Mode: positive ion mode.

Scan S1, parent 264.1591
70.0656 ... 5; 71.0859 ... 10 C5H11+ from *CCCCC; 81.0702 ... 4; 99.0806 ... 7 C6H11O+ from *C(=O)CCCCC; 120.0807 ... 100 C8H10N+ phenylalanine immonium; 166.0862 ... 64 C9H12NO2+ from *NC(Cc1ccccc1)C(=O)O; 199.0636 ... 8.
Best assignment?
Level 2: Phe-C6:0 | C15H21NO3 | [M+H]+ | CCCCCC(=O)NC(Cc1ccccc1)C(=O)O. It comes off at 5.7 min.

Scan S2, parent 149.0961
56.0499 ... 11; 67.0546 ... 11 C5H7+ (C5H6O lost); 79.0545 ... 26 C6H7+ (C4H6O lost); 81.0701 ... 25 C6H9+ (C4H4O lost); 93.0700 ... 68 C7H9+ (C3H4O lost); 104.0527 ... 21; 107.0856 ... 45 C8H11+ (C2H2O lost); 121.1012 ... 25 C9H13+ (CO lost); 133.0317 ... 11; 149.0961 ... 100 C10H13O+ (precursor).
Which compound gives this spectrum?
Ion formula C10H13O+; adduct and structure open. Confidence 1.00. It comes off at 5.7 min.

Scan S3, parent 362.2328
270.2213 ... 7 C19H28N+ (C2H4O4 lost); 288.2319 ... 7 C19H30NO+ (C2H2O3 lost); 298.2160 ... 9 C20H28NO+ (CH2O2 + H2O lost); 316.2260 ... 11 C20H30NO2+ (CH2O2 lost); 326.2112 ... 24 C21H28NO2+ (2 H2O lost); 327.2144 ... 3; 344.2220 ... 100 C21H30NO3+ (H2O lost); 345.2253 ... 8; 362.2331 ... 44 C21H32NO4+ (precursor).
Annotation?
Likely formula C21H31NO4 ([M+H]+, ion C21H32NO4+). Confidence 0.77. It comes off at 5.7 min.

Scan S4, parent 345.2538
109.1012 ... 2 C8H13+; 149.1073 ... 4 C9H13N2+; 174.1150 ... 19 C11H14N2+•; 175.1184 ... 1; 231.1852 ... 4 C15H23N2+; 244.1930 ... 15 C16H24N2+•; 245.2007 ... 18 C16H25N2+; 274.1671 ... 10 C16H22N2O2+•; 330.2305 ... 1; 345.2538 ... 100 C21H33N2O2+ (precursor).
Annotation?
Likely formula C21H32N2O2 ([M+H]+, ion C21H33N2O2+). Confidence 0.75. It comes off at 5.8 min.

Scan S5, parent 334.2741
288.2679 ... 1 C20H34N+ (CH2O2 lost); 316.2634 ... 19 C21H34NO+ (H2O lost); 317.2102 ... 2; 317.2647 ... 2; 334.2739 ... 100 C21H36NO2+ (precursor).
What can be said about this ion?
Ion formula C21H36NO2+; adduct and structure open. Confidence 1.00. It comes off at 5.8 min.

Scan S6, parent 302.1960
57.0704 ... 8 C4H9+ from *CCCC; 71.0858 ... 14 C5H11+ from *CCCCC; 84.0446 ... 39 C4H6NO+; 84.9597 ... 18; 102.0550 ... 26 C4H8NO2+; 130.0499 ... 100 C5H8NO3+; 148.0605 ... 91 C5H10NO4+ from *NC(CCC(=O)O)C(=O)O; 155.1433 ... 9 C10H19O+ from *C(=O)CCCCCCCCC; 240.2324 ... 11; 256.8827 ... 16.
Best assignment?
Level 2: Glu-C10:0 | C15H27NO5 | [M+H]+ | C(=O)(O)CCC(NC(=O)CCCCCCCCC)C(=O)O. It comes off at 5.8 min.

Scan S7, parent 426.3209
70.0655 ... 6 C4H8N+; 74.0241 ... 3; 84.0810 ... 14 C5H10N+; 86.0965 ... 3; 88.0394 ... 13 C3H6NO2+; 128.0707 ... 4 C6H10NO2+; 130.0863 ... 100 C6H12NO2+; 279.2311 ... 3; 380.3167 ... 4; 426.3213 ... 11 C24H44NO5+ (precursor).
Identity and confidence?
Likely formula C24H43NO5 ([M+H]+, ion C24H44NO5+). Confidence 0.71. It comes off at 6.0 min.

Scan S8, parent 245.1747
57.0340 ... 13 C3H5O+; 69.0702 ... 46 C5H9+; 70.0654 ... 22; 93.0699 ... 23 C7H9+; 97.0649 ... 30 C6H9O+; 107.0856 ... 24 C8H11+; 120.0809 ... 23; 135.1168 ... 100 C10H15+; 153.1274 ... 67 C10H17O+ (C3H8O3 lost); 171.1381 ... 18 C10H19O2+ (C3H6O2 lost).
Identity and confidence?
Ion C13H25O4+; neutral C13H24O4, RDBE 2; structure open. It comes off at 6.0 min.

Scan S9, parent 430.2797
96.0443 ... 5 C5H6NO+; 98.0601 ... 6 C5H8NO+; 113.0597 ... 7 C6H9O2+; 126.0550 ... 17 C6H8NO2+; 130.0863 ... 4; 138.0550 ... 100 C7H8NO2+; 144.0656 ... 19 C6H10NO3+; 168.0656 ... 19 C8H10NO3+; 186.0762 ... 17 C8H12NO4+; 204.0866 ... 3.
Annotation?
Ion formula C22H40NO7+; adduct and structure open. Confidence 0.99. It comes off at 6.0 min.
Structure candidates for C22H41NO8 [M+H-H2O]+, most likely first: CCCCCCCCCCCC(O)CC(=O)OC1C(O)C(CO)OC(O)C1NC(C)=O: 0.09; other: 0.91

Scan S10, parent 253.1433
71.0858 ... 18 C5H11+; 99.0805 ... 15 C6H11O+; 123.0440 ... 6 C7H7O2+; 137.0598 ... 10 C8H9O2+; 151.0753 ... 7 C9H11O2+; 179.1067 ... 11 C11H15O2+ (C3H6O2 lost); 207.1380 ... 18 C13H19O2+ (CH2O2 lost); 235.1329 ... 100 C14H19O3+ (H2O lost); 236.1366 ... 7; 253.1432 ... 14 C14H21O4+ (precursor).
What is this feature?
Likely formula C14H20O4 ([M+H]+, ion C14H21O4+). Confidence 0.97. It comes off at 6.0 min.

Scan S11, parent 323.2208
119.0856 ... 37 C9H11+; 121.1014 ... 29 C9H13+; 133.1012 ... 100 C10H13+; 145.1011 ... 27 C11H13+; 147.1169 ... 96 C11H15+; 171.1169 ... 33 C13H15+; 203.1797 ... 31 C15H23+; 213.1639 ... 69 C16H21+; 231.1745 ... 83 C16H23O+ (C3H8O3 lost); 323.2205 ... 72 C19H31O4+ (precursor).
Best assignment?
Ion formula C19H31O4+; adduct and structure open. Confidence 1.00. It comes off at 6.1 min.

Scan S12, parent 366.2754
69.0702 ... 8 C5H9+; 79.0545 ... 6 C6H7+; 81.0699 ... 9 C6H9+; 87.9186 ... 6; 95.0857 ... 6 C7H11+; 110.0713 ... 100 C5H8N3+; 156.0769 ... 66 C6H10N3O2+; 347.2406 ... 6; 347.3069 ... 7; 366.2754 ... 16 C20H36N3O3+ (precursor).
Which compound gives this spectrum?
Likely formula C20H35N3O3 ([M+H]+, ion C20H36N3O3+). Confidence 0.97. It comes off at 6.1 min.
Structure candidates for C20H35N3O3 [M+H]+, most likely first: C14:0 N-Acyl Histidine, CCCCCCCCCCCCCC(=O)NC(Cc1cnc[nH]1)C(=O)O: 0.14; other: 0.86

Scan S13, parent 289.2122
55.0548 ... 12 C4H7+; 69.0704 ... 12 C5H9+; 90.9768 ... 35; 93.0700 ... 12 C7H9+; 100.1120 ... 88 C6H14N+; 117.1390 ... 12 C6H17N2+; 143.1181 ... 100 C7H15N2O+; 161.1288 ... 24 C7H17N2O2+; 203.1760 ... 48 C10H23N2O2+ (C4H6O2 lost); 289.2149 ... 36 C14H29N2O4+ (precursor).
Annotation?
Likely formula C14H28N2O4 ([M+H]+, ion C14H29N2O4+). Confidence 0.95. It comes off at 6.1 min.
Structure candidates for C14H28N2O4 [M+H]+, most likely first: CC(C)OC(=O)NCCCCCCNC(=O)OC(C)C: 0.18; other: 0.82

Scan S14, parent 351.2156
57.0340 ... 19 C3H5O+; 57.0704 ... 13 C4H9+; 85.0285 ... 68 C4H5O2+; 133.1011 ... 14 C10H13+; 161.0962 ... 9 C11H13O+; 175.1119 ... 29 C12H15O+; 193.1222 ... 13 C12H17O2+; 203.1067 ... 13 C13H15O2+; 221.1173 ... 42 C13H17O3+; 351.2162 ... 100 C20H31O5+ (precursor).
Annotation?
Ion formula C20H31O5+; adduct and structure open. Confidence 0.99. It comes off at 6.1 min.

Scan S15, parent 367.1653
160.0757 ... 13 C10H10NO+; 182.0813 ... 4 C9H12NO3+; 184.0757 ... 5 C12H10NO+; 226.1228 ... 9 C15H16NO+; 266.1175 ... 7 C17H16NO2+; 307.1437 ... 3 C19H19N2O2+ (C2H4O2 lost); 325.1540 ... 3 C19H21N2O3+ (C2H2O lost); 349.1549 ... 10 C21H21N2O3+ (H2O lost); 350.1359 ... 3; 367.1654 ... 100 C21H23N2O4+ (precursor).
Annotation?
Best formula C21H22N2O4 as [M+H]+; not identified further. It comes off at 6.2 min.

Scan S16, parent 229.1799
57.0340 ... 34 C3H5O+; 57.0704 ... 41 C4H9+; 71.0858 ... 68 C5H11+; 81.0700 ... 42 C6H9+; 85.1013 ... 46 C6H13+; 89.0598 ... 15; 95.0855 ... 51 C7H11+; 155.1431 ... 30 C10H19O+ (C3H6O2 lost); 173.1536 ... 20 C10H21O2+ (C3H4O lost); 229.1799 ... 100 C13H25O3+ (precursor).
Best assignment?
Ion formula C13H25O3+; adduct and structure open. Likely class: Glycerolipids. Confidence 1.00. It comes off at 6.3 min.

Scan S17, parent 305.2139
55.0548 ... 8 C4H7+; 57.0704 ... 6 C4H9+; 61.0111 ... 7 C2H5S+; 69.0702 ... 24 C5H9+; 81.0700 ... 9 C6H9+; 83.0857 ... 17 C6H11+; 95.0856 ... 8 C7H11+; 97.1012 ... 14 C7H13+; 287.2036 ... 100 C16H31O2S+ (H2O lost); 288.2066 ... 7.
Annotation?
Likely formula C16H32O3S ([M+H]+, ion C16H33O3S+). Confidence 0.96. It comes off at 6.5 min.

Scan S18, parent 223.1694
71.0858 ... 100 C5H11+; 72.9375 ... 24; 99.0804 ... 99 C6H11O+; 107.0857 ... 29 C8H11+; 113.9637 ... 59; 141.9586 ... 83; 155.9749 ... 35; 159.9692 ... 94; 205.1584 ... 57 C14H21O+ (H2O lost); 223.1696 ... 29 C14H23O2+ (precursor).
What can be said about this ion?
Ion formula C14H23O2+; adduct and structure open. Confidence 0.99. It comes off at 6.5 min.

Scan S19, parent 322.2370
81.0699 ... 12 C6H9+; 95.0855 ... 4 C7H11+; 107.0850 ... 4 C8H11+; 248.1646 ... 6 C15H22NO2+ (C4H10O lost); 272.2003 ... 14 C18H26NO+ (CH6O2 lost); 290.2110 ... 72 C18H28NO2+ (CH4O lost); 291.2149 ... 6; 303.2326 ... 11; 304.2292 ... 5; 322.2374 ... 100 C19H32NO3+ (precursor).
Identity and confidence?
Ion formula probably C19H32NO3+. Confidence 0.76. It comes off at 6.5 min.

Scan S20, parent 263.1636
71.0858 ... 87 C5H11+; 81.0337 ... 24 C5H5O+; 81.0701 ... 23 C6H9+; 99.0804 ... 57 C6H11O+; 107.0851 ... 15 C8H11+; 123.0441 ... 59 C7H7O2+; 165.0912 ... 100 C10H13O2+ (C6H10O lost); 179.1065 ... 47 C11H15O2+ (C5H8O lost); 235.1704 ... 18 C15H23O2+ (CO lost); 263.1639 ... 91 C16H23O3+ (precursor).
Best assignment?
Ion formula C16H23O3+; adduct and structure open. Confidence 0.98. It comes off at 6.5 min.

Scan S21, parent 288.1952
88.0757 ... 7 C4H10NO+; 90.9765 ... 9; 106.0861 ... 8 C4H12NO2+; 148.1119 ... 28 C10H14N+; 216.1382 ... 14 C14H18NO+ (C4H8O lost); 242.1542 ... 3 C16H20NO+ (C2H6O lost); 242.1897 ... 7 C17H24N+ (CH2O2 lost); 242.9080 ... 3; 270.1838 ... 11; 288.1954 ... 100 C18H26NO2+ (precursor).
Which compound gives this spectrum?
Ion formula C18H26NO2+; adduct and structure open. Confidence 0.99. It comes off at 6.6 min.

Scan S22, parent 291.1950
79.0542 ... 24 C6H7+; 81.0701 ... 37 C6H9+; 93.0699 ... 24 C7H9+; 95.0491 ... 26 C6H7O+; 95.0856 ... 25 C7H11+; 107.0492 ... 24 C7H7O+; 108.0805 ... 24; 163.1115 ... 23 C11H15O+; 273.1841 ... 28 C18H25O2+ (H2O lost); 291.1948 ... 100 C18H27O3+ (precursor).
Annotation?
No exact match. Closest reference: FA 18:2;O3 ([M+H-2H2O]+ 293.2111), shifted by -2.0157 (-H2). That gives C18H27O3+. The scaffold is a hypothesis. It comes off at 6.6 min.

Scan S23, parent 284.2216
60.0449 ... 34 C2H6NO+; 69.0701 ... 14 C5H9+; 83.0856 ... 11 C6H11+; 86.0965 ... 13 C5H12N+; 95.0855 ... 11 C7H11+; 189.1628 ... 13; 207.1746 ... 16 C14H23O+ (C2H7NO2 lost); 224.2006 ... 15 C14H26NO+ (C2H4O2 lost); 242.2113 ... 21 C14H28NO2+ (C2H2O lost); 284.2217 ... 100 C16H30NO3+ (precursor).
Annotation?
Ion formula C16H30NO3+; adduct and structure open. Confidence 0.99. It comes off at 6.6 min.

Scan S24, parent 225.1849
67.0545 ... 24 C5H7+; 71.0858 ... 100 C5H11+; 81.0700 ... 41 C6H9+; 91.0543 ... 19 C7H7+; 95.0856 ... 45 C7H11+; 97.1012 ... 21 C7H13+; 99.0804 ... 95 C6H11O+; 109.1011 ... 49 C8H13+; 123.1169 ... 20 C9H15+; 189.1637 ... 22 C14H21+ (2 H2O lost).
Annotation?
Ion formula C14H25O2+; adduct and structure open. Confidence 0.99. It comes off at 6.7 min.

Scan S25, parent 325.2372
67.0546 ... 56 C5H7+; 71.0858 ... 62 C5H11+; 81.0700 ... 71 C6H9+; 95.0854 ... 92 C7H11+; 99.0804 ... 63 C6H11O+; 109.1011 ... 69 C8H13+; 121.1010 ... 59 C9H13+; 135.1168 ... 63 C10H15+; 198.1278 ... 54; 325.2365 ... 100 C19H33O4+ (precursor).
Which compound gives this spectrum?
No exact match. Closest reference: MG 16:1 ([M+H-H2O]+ 311.2581), shifted by +13.9793 (+O -H2). Ion formula C19H33O4+. Reads as CH2 oxidized to a carbonyl. The scaffold is a hypothesis. It comes off at 6.7 min.

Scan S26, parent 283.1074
130.0651 ... 26 C9H8N+; 143.0730 ... 36 C10H9N+•; 144.0809 ... 17 C10H10N+; 158.0602 ... 13 C10H8NO+; 199.0865 ... 93 C12H11N2O+ (C4H4O2 lost); 223.0864 ... 12 C14H11N2O+ (C2H4O2 lost); 241.0972 ... 25 C14H13N2O2+ (C2H2O lost); 256.0965 ... 13 C15H14NO3+ (HCN lost); 265.0970 ... 26 C16H13N2O2+ (H2O lost); 283.1073 ... 100 C16H15N2O3+ (precursor).
Best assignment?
Likely formula C16H14N2O3 ([M+H]+, ion C16H15N2O3+). Confidence 0.98. It comes off at 6.7 min.
Structure candidates for C16H14N2O3 [M+H]+, most likely first: CC(O)=C1C(=O)C2Cc3c([nH]c4ccccc34)CN2C1=O: 0.16; other: 0.84

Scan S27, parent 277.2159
81.0701 ... 30 C6H9+; 93.0699 ... 36 C7H9+; 95.0855 ... 25 C7H11+; 107.0855 ... 40 C8H11+; 109.1011 ... 17 C8H13+; 121.1012 ... 39 C9H13+; 135.1169 ... 36 C10H15+; 149.1325 ... 30 C11H17+; 213.0795 ... 35; 277.2158 ... 100 C18H29O2+ (precursor).
Annotation?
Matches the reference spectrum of FA 18:3;O: C18H30O3, ion [M+H-H2O]+. Only the carbons, unsaturation and extra oxygens of the chain are known. It comes off at 6.7 min.

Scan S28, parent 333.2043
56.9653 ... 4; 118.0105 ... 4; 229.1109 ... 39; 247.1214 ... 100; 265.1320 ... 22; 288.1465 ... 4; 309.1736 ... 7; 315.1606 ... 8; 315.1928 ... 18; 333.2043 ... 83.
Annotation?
Unassigned. It comes off at 6.8 min.

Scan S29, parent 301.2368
57.0340 ... 64 C3H5O+; 61.0288 ... 14 C2H5O2+; 69.0702 ... 4; 117.0546 ... 100 C5H9O3+.
Which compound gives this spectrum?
Likely formula C17H32O4 ([M+H]+, ion C17H33O4+). Confidence 0.94. It comes off at 6.8 min.
Structure candidates for C17H32O4 [M+H]+, most likely first: CCCCCCCCCCCC1OCC2OCC(O)C2O1: 0.12; CCCCCCCCCCCC1OCC(COC(C)=O)O1 (in silico): 0.04; other: 0.84

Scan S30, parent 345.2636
57.0341 ... 40 C3H5O+; 69.0701 ... 70 C5H9+; 81.0701 ... 57 C6H9+; 83.0857 ... 46 C6H11+; 95.0854 ... 67 C7H11+; 97.1012 ... 65 C7H13+; 109.1011 ... 53 C8H13+; 111.1169 ... 39 C8H15+; 271.2265 ... 92 C16H31O3+ (C3H6O2 lost); 327.2529 ... 100 C19H35O4+ (H2O lost).
Annotation?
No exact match. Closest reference: MG 14:0 ([M+H]+ 303.2530), shifted by +42.0106 (+C2H2O). So [M+H]+ of C19H36O5. The scaffold is a hypothesis. It comes off at 6.9 min.

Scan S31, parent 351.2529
67.0546 ... 57 C5H7+; 71.0858 ... 100 C5H11+; 81.0700 ... 61 C6H9+; 93.0699 ... 53 C7H9+; 95.0855 ... 53 C7H11+; 99.0804 ... 79 C6H11O+; 107.0854 ... 54 C8H11+; 145.1011 ... 63 C11H13+; 259.2054 ... 45 C18H27O+ (C3H8O3 lost); 351.2526 ... 69 C21H35O4+ (precursor).
What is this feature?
Ion formula C21H35O4+; adduct and structure open. Confidence 1.00. It comes off at 7.0 min.

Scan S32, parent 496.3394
60.0812 ... 5 C3H10N+; 86.0965 ... 18 C5H12N+; 104.1069 ... 89 C5H14NO+; 124.9997 ... 7 C2H6O4P+; 184.0733 ... 100 C5H15NO4P+; 478.3283 ... 5 C24H49NO6P+ (H2O lost); 496.3396 ... 12 C24H51NO7P+ (precursor).
Best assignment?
Lipid: LPC 16:0 (C24H50NO7P, [M+H]+). It comes off at 7.0 min.

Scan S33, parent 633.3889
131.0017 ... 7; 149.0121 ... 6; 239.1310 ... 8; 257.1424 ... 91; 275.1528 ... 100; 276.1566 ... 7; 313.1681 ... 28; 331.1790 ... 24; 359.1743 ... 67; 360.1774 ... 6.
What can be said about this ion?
Unassigned. It comes off at 7.1 min.

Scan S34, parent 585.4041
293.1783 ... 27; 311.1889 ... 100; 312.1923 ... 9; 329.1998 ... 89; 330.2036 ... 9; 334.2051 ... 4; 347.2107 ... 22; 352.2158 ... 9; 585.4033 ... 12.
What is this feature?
Unknown. It comes off at 7.1 min.

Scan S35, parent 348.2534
104.0496 ... 7 C7H6N+; 105.0336 ... 100 C7H5O+; 208.2056 ... 5 C14H26N+; 236.0382 ... 5; 307.1580 ... 13; 325.1681 ... 9; 330.2441 ... 9 C21H32NO2+ (H2O lost).
Which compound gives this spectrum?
Ion formula C21H34NO3+; adduct and structure open. Confidence 0.99. It comes off at 7.1 min.

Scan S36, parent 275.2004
81.0701 ... 20 C6H9+; 95.0856 ... 22 C7H11+; 105.0699 ... 28 C8H9+; 107.0855 ... 20 C8H11+; 109.1013 ... 21 C8H13+; 119.0856 ... 25 C9H11+; 133.1012 ... 32 C10H13+; 147.1169 ... 23 C11H15+; 149.0962 ... 39 C10H13O+; 275.2004 ... 100 C18H27O2+ (precursor).
Identity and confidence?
Ion formula C18H27O2+; adduct and structure open. Likely class: Fatty Acyls. Confidence 1.00. It comes off at 7.1 min.

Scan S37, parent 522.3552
60.0812 ... 5 C3H10N+; 86.0965 ... 20 C5H12N+; 104.1069 ... 90 C5H14NO+; 124.9998 ... 7 C2H6O4P+; 184.0732 ... 100 C5H15NO4P+; 504.3446 ... 4; 522.3553 ... 9 C26H53NO7P+ (precursor).
What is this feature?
[M+H]+ of LPC 18:1, C26H52NO7P (rule-based lipid annotation). It comes off at 7.2 min.

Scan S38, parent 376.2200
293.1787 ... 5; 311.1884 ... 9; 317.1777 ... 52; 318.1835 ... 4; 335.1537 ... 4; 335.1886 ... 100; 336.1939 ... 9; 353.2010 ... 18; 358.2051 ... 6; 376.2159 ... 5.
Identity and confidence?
No confident match or formula. It comes off at 7.2 min.

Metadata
Sample origin: Escherichia coli
MS platform: Q Exactive
Preparation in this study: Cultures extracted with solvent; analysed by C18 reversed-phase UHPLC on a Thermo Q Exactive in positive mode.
Method: C18 RP-UHPLC positive, Q Exactive
Dataset: cheese cultures - Jan 2018
Keywords: cheese, bacteria, fungi, untargeted
